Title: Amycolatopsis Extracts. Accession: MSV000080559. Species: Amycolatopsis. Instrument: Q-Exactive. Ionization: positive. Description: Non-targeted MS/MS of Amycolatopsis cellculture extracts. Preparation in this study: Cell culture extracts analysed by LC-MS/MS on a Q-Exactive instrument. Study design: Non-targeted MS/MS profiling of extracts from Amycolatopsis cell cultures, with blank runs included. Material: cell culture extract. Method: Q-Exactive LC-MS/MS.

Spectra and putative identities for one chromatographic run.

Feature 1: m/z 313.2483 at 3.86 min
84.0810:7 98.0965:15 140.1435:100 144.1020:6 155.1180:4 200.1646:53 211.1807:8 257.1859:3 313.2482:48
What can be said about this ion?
Assigned ions: 200.1646 C11H22NO2+, 140.1435 C9H18N+. Composition C17H33N2O3+; not identified further. Class: Carboxylic acids and derivatives. (p = 0.96)

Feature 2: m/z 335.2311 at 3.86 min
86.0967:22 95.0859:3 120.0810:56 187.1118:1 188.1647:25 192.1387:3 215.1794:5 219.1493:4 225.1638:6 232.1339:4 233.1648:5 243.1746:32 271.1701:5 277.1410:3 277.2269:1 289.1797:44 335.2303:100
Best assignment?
Composition C17H32N2NaO3+; not identified further. This ion alone may not settle the call. (p = 0.94)

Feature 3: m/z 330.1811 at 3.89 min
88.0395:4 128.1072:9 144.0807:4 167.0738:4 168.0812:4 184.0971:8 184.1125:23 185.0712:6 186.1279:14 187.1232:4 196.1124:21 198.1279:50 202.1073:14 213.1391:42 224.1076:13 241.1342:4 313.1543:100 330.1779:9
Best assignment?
Fragments: 313.1543 C18H21N2O3+, 213.1391 C14H17N2+, 198.1279 C14H16N+. Likely formula C18H23N3O3 ([M+H]+, ion C18H24N3O3+). (p = 0.81)

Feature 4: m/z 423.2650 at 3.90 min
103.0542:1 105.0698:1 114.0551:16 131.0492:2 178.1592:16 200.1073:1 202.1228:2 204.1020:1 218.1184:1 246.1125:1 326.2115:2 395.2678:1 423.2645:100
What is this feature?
Fragments: 178.1592 C12H20N+, 114.0551 C5H8NO2+. Composition C26H35N2O3+; not identified further. Class: Carboxylic acids and derivatives. (p = 0.99)

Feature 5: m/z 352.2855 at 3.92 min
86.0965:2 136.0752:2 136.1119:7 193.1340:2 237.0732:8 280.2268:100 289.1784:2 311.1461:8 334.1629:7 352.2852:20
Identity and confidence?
Fragments: 280.2268 C17H30NO2+, 136.1119 C9H14N+. Composition C21H38NO3+; not identified further. (p = 0.99)

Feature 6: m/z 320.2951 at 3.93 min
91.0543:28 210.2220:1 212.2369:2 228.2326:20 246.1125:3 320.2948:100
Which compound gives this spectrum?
Assigned ions: 228.2326 C14H30NO+, 91.0543 C7H7+. Likely formula C21H38NO ([M]+, ion C21H38NO+). Class: Benzene and substituted derivatives. (p = 0.92).
Possible structures for C21H38NO [M]+ (probability): benzyl-(12-hydroxydodecyl)-dimethylazanium, C[N+](C)(CCCCCCCCCCCCO)Cc1ccccc1 48%; benzyl-(2-hydroxydodecyl)-dimethylazanium, CCCCCCCCCCC(O)C[N+](C)(C)Cc1ccccc1 12%; benzyl-(11-hydroxydodecyl)-dimethylazanium, CC(O)CCCCCCCCCC[N+](C)(C)Cc1ccccc1 10%; not listed 30%

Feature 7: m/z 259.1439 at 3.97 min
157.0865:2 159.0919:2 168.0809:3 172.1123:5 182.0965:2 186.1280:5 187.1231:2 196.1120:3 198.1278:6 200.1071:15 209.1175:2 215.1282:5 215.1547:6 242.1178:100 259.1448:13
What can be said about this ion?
Fragment formulas: 242.1178 C15H16NO2+, 200.1071 C13H14NO+, 198.1278 C14H16N+. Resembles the [M+H]+ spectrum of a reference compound (O=C(O)CNCc1c[nH]c2ccccc12, m/z 205.0972); the precursor differs by +C4H6. So [M+H]+ of C15H18N2O2. The formula is firmer than the structure.

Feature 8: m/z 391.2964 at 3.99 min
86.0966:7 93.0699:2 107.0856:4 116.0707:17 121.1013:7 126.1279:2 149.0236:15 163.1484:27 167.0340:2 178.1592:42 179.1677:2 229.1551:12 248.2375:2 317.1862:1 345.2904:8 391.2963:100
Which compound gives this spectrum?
Peaks explained: 178.1592 C12H20N+, 163.1484 C12H19+, 116.0707 C5H10NO2+. Ion formula probably C23H39N2O3+. (p = 0.67)

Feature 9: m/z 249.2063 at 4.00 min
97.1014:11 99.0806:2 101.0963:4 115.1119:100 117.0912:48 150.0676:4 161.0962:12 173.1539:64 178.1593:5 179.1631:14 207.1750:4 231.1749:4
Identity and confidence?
Fragment formulas: 173.1539 C10H21O2+, 117.0912 C6H13O2+, 115.1119 C7H15O+, 97.1014 C7H13+. Likely formula C13H28O4 ([M+H]+, ion C13H29O4+). (p = 0.96).
Possible structures for C13H28O4 [M+H]+ (probability): Tri(propylene glycol) butyl ether, CCCCOCC(C)OCC(C)OCC(C)O 30%; 2-[2-(2-butoxypropoxy)propoxy]propan-1-ol, CCCCOC(C)COC(C)COC(C)CO 8%; 1-[1-(2-butoxypropoxy)propan-2-yloxy]propan-2-ol, CCCCOC(C)COCC(C)OCC(C)O 4%; not listed 58%

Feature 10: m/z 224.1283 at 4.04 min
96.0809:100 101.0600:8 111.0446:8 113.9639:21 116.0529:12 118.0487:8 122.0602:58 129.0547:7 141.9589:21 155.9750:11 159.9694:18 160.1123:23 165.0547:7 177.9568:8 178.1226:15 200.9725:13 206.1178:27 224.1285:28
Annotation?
Composition C12H18NO3+; not identified further. (p = 0.99)

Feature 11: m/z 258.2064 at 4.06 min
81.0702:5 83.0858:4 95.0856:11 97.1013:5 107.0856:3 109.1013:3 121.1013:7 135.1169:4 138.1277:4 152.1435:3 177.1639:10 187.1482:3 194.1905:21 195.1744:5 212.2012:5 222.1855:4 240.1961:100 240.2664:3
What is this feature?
Peaks explained: 240.1961 C14H26NO2+, 194.1905 C13H24N+, 177.1639 C13H21+, 95.0856 C7H11+. Likely formula C14H27NO3 ([M+H]+, ion C14H28NO3+). Class: Fatty Acyls. (p = 1.00).
Possible structures for C14H27NO3 [M+H]+ (probability): 14-amino-14-oxotetradecanoic acid, NC(=O)CCCCCCCCCCCCC(=O)O (in silico) 12%; 14-amino-7-oxotetradecanoic acid, NCCCCCCCC(=O)CCCCCC(=O)O 6%; not listed 82%

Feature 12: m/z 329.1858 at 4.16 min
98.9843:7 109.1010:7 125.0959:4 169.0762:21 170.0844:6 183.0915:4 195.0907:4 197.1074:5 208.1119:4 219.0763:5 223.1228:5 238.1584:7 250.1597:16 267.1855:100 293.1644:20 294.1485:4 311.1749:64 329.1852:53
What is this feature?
Main product ions: 311.1749 C19H23N2O2+, 293.1644 C19H21N2O+, 267.1855 C18H23N2+, 250.1597 C18H20N+, 238.1584 C17H20N+, 169.0762 C11H9N2+. Likely formula C19H24N2O3 ([M+H]+, ion C19H25N2O3+). (p = 0.83)

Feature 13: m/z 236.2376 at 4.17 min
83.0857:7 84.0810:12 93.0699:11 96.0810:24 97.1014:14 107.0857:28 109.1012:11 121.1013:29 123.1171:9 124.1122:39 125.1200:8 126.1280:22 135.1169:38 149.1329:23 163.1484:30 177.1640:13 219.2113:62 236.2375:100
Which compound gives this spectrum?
Composition C16H30N+; not identified further. (p = 0.99)

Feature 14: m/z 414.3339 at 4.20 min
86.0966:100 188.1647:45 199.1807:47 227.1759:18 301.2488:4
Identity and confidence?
Likely formula C22H43N3O4 ([M+H]+, ion C22H44N3O4+). Class: Polypeptides. (p = 0.98)

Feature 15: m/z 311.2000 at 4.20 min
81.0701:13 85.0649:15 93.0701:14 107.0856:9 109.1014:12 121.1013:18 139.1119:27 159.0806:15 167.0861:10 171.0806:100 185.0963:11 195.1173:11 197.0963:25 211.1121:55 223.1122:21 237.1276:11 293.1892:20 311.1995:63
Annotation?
Main product ions: 211.1121 C15H15O+, 171.0806 C12H11O+, 139.1119 C9H15O+. Composition C21H27O2+; not identified further. (p = 1.00)

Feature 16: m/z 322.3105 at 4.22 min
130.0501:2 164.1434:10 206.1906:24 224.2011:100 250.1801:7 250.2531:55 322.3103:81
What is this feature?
Peaks explained: 250.2531 C17H32N+, 224.2011 C14H26NO+. Composition C21H40NO+; not identified further. (p = 0.99)

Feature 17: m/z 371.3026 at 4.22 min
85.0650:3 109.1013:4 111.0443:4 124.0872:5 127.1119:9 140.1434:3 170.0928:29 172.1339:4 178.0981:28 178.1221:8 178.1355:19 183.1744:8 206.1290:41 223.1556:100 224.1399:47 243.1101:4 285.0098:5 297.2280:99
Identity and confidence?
Unassigned.

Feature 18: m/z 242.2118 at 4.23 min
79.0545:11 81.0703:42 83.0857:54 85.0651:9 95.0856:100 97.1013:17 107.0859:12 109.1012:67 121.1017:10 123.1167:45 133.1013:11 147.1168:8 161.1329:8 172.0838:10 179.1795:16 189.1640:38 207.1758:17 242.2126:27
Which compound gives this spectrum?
Composition C14H28NO2+; not identified further. (p = 1.00)

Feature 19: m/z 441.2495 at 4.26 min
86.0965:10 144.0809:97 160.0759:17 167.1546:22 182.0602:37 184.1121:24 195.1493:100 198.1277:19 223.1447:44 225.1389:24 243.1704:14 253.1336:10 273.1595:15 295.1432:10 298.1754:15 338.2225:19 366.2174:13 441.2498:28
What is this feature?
Main product ions: 223.1447 C12H19N2O2+, 195.1493 C11H19N2O+, 182.0602 C12H8NO+, 144.0809 C10H10N+. Likely formula C24H32N4O4 ([M+H]+, ion C24H33N4O4+). Class: Carboxylic acids and derivatives. (p = 0.95)

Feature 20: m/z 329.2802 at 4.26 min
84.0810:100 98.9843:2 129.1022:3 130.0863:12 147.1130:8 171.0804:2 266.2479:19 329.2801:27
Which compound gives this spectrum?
Main product ions: 266.2479 C17H32NO+, 84.0810 C5H10N+. Lauroyl Lysine, C18H36N2O3, [M+H]+, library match (level 2). SMILES N(CCCCC(N)C(=O)O)C(=O)CCCCCCCCCCC The spectrum does not place double bonds or branches.

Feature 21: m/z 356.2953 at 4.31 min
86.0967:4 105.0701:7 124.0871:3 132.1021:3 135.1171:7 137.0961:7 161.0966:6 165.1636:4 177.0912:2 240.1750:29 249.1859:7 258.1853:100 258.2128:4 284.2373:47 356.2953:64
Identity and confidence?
Peaks explained: 284.2373 C20H30N+, 258.1853 C17H24NO+. Composition C24H38NO+; not identified further. (p = 0.97)

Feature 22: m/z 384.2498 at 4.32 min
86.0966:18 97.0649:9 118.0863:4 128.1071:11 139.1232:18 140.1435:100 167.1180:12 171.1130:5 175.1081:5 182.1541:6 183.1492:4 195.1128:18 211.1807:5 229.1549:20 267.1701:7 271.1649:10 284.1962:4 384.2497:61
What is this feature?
Peaks explained: 229.1549 C11H21N2O3+, 195.1128 C10H15N2O2+, 140.1435 C9H18N+, 86.0966 C5H12N+. Likely formula C19H33N3O5 ([M+H]+, ion C19H34N3O5+). (p = 0.84)

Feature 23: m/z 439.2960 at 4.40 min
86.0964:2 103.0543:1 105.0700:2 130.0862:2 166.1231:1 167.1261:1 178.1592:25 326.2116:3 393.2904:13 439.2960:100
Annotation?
Best formula C27H38N2O3 as [M+H]+; not identified further.

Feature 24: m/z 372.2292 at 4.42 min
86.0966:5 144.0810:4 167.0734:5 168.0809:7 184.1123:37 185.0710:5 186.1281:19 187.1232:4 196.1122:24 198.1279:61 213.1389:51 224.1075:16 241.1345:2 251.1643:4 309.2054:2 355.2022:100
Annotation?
Peaks explained: 355.2022 C21H27N2O3+, 213.1389 C14H17N2+, 198.1279 C14H16N+. Likely formula C21H29N3O3 ([M+H]+, ion C21H30N3O3+). Class: Carboxylic acids and derivatives. (p = 0.98)

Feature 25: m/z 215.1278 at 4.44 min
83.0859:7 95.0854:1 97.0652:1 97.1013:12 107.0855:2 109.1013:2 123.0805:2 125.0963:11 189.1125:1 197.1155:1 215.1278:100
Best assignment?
Fragments: 125.0963 C8H13O+, 97.1013 C7H13+. Composition C11H19O4+; not identified further. (p = 1.00)

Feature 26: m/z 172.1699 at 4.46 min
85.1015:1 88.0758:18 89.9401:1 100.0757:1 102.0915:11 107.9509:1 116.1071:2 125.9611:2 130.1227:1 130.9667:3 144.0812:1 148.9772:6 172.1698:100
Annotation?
Fragment formulas: 116.1071 C6H14NO+, 102.0915 C5H12NO+, 88.0758 C4H10NO+. Likely formula C10H21NO ([M+H]+, ion C10H22NO+). (p = 0.99).
Possible structures for C10H21NO [M+H]+ (probability): Decanamide, CCCCCCCCCC(N)=O 12%; N,N-Dimethyloctanamide, CCCCCCCC(=O)N(C)C 7%; not listed 81%

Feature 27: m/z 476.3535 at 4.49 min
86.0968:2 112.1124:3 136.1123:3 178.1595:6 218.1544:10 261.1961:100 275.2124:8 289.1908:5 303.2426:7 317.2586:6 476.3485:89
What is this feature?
Not annotated.

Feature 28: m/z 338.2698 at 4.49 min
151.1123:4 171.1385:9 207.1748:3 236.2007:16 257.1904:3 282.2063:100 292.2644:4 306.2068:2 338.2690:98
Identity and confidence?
Likely formula C20H35NO3 ([M+H]+, ion C20H36NO3+). (p = 0.72)

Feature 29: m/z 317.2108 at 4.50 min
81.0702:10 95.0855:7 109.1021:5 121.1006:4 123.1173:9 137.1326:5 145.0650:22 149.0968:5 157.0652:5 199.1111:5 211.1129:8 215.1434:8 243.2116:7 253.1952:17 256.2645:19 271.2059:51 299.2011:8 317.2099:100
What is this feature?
Assigned ions: 271.2059 C19H27O+, 253.1952 C19H25+, 145.0650 C10H9O+. Composition C20H29O3+; not identified further. (p = 0.99).
Possible structures (probability): C=C1C(=O)C23CC1CCC2C1(C)CCCC(C)(C)C1COC3=O as [M+H]+ 19%; Marginatafuran, CC1(C)CCCC2(C(=O)O)C1CCC1(C)c3occc3CCC12 as [M+H]+ 9%; CC(C)C1(O)C=C2C(=O)CC3C(C)(C(=O)O)CCCC3(C)C2CC1 as [M+H-H2O]+ 8%; 7-oxo-13-epi-pimara-8,15-dien-18-oic acid, C=CC1(C)CCC2=C(C1)C(=O)CC1C(C)(C(=O)O)CCCC21C as [M+H]+ 7%; C=C1C(=O)C23CCC1CC2C1(C)CCCC(C)(C(=O)O)C1CC3 as [M+H]+ 4%; not listed 53%
